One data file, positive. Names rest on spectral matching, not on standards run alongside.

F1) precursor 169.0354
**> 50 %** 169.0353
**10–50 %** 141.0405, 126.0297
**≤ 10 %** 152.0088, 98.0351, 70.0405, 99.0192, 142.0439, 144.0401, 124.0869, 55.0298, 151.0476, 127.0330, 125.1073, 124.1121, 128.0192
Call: [M+H]+ of Uric acid (C5H4N4O3); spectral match. O=c1[nH]c(=O)c2[nH]c(=O)[nH]c2[nH]1 No standard was run, so an isomer is possible. Class: Organoheterocyclic compounds > Imidazopyrimidines. Retention time: 0.3 min.
Annotated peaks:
  169.0353 precursor
  141.0405 C4H5N4O2+ (loss of CO)
  126.0297 C4H4N3O2+ (loss of HNCO)
  99.0192 C3H3N2O2+ (loss of C2H2N2O)
  98.0351 C3H4N3O+ (loss of C2HNO2)

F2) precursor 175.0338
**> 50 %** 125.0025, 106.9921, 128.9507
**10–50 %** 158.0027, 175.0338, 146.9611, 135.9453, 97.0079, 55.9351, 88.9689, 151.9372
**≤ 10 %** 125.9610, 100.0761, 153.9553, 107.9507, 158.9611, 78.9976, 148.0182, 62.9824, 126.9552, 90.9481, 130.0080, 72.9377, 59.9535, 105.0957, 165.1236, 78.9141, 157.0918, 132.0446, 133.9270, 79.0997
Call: No confident match or formula. Retention time: 1.0 min.

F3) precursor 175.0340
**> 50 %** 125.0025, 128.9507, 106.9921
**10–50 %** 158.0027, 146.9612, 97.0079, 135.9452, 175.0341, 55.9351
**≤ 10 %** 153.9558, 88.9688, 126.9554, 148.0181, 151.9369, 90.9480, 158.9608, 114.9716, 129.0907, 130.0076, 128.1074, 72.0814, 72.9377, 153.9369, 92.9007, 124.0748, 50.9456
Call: Not annotated. Retention time: 1.2 min.

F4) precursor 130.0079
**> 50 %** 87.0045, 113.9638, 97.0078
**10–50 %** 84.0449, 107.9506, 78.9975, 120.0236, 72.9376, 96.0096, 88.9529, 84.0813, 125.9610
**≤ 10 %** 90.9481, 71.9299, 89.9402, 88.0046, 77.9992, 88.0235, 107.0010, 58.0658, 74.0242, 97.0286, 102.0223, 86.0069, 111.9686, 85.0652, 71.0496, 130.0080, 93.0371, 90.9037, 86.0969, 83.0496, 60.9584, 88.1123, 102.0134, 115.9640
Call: Not annotated. Retention time: 2.0 min.

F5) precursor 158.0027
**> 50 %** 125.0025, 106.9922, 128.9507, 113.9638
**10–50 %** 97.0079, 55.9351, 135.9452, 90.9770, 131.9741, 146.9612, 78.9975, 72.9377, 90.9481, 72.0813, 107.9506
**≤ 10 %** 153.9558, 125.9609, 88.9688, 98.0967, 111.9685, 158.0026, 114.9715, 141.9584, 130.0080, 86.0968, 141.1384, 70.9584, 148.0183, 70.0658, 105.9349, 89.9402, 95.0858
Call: Not annotated. Retention time: 2.5 min.

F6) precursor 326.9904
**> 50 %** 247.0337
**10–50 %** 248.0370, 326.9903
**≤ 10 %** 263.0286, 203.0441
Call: No confident match or formula. Retention time: 2.7 min.

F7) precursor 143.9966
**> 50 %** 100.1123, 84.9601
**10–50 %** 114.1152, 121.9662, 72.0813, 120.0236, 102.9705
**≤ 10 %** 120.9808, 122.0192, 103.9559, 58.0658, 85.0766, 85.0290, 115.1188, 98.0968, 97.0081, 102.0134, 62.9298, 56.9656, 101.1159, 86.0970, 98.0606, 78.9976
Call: No annotation. Retention time: 3.1 min.

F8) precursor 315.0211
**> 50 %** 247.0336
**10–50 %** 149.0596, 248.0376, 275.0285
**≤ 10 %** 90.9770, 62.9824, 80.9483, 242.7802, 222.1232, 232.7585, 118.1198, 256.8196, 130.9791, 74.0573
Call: No annotation. Retention time: 3.1 min.

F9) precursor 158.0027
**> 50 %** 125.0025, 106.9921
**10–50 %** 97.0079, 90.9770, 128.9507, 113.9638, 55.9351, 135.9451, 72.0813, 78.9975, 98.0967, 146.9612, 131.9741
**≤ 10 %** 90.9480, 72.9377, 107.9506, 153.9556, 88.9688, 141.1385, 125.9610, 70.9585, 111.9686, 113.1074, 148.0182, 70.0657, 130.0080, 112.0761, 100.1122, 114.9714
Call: Unknown. Retention time: 3.3 min.

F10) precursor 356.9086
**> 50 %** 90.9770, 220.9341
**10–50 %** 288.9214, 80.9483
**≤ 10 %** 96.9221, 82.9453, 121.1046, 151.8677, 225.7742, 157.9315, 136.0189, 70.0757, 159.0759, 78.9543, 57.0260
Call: No confident match or formula. Retention time: 3.8 min.

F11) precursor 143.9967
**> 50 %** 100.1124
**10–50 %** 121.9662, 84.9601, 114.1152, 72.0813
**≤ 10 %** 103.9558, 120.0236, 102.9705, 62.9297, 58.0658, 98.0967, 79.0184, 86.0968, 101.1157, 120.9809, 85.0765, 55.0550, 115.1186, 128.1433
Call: Unknown. Retention time: 4.0 min.

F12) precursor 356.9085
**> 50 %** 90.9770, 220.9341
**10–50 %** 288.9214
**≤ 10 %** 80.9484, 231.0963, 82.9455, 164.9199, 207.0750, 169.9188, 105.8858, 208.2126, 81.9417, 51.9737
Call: No confident match or formula. Retention time: 4.0 min.

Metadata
Organism or sample type: Homo sapiens
MS platform: Q Exactive
Sample metadata: material: blood plasma
Study: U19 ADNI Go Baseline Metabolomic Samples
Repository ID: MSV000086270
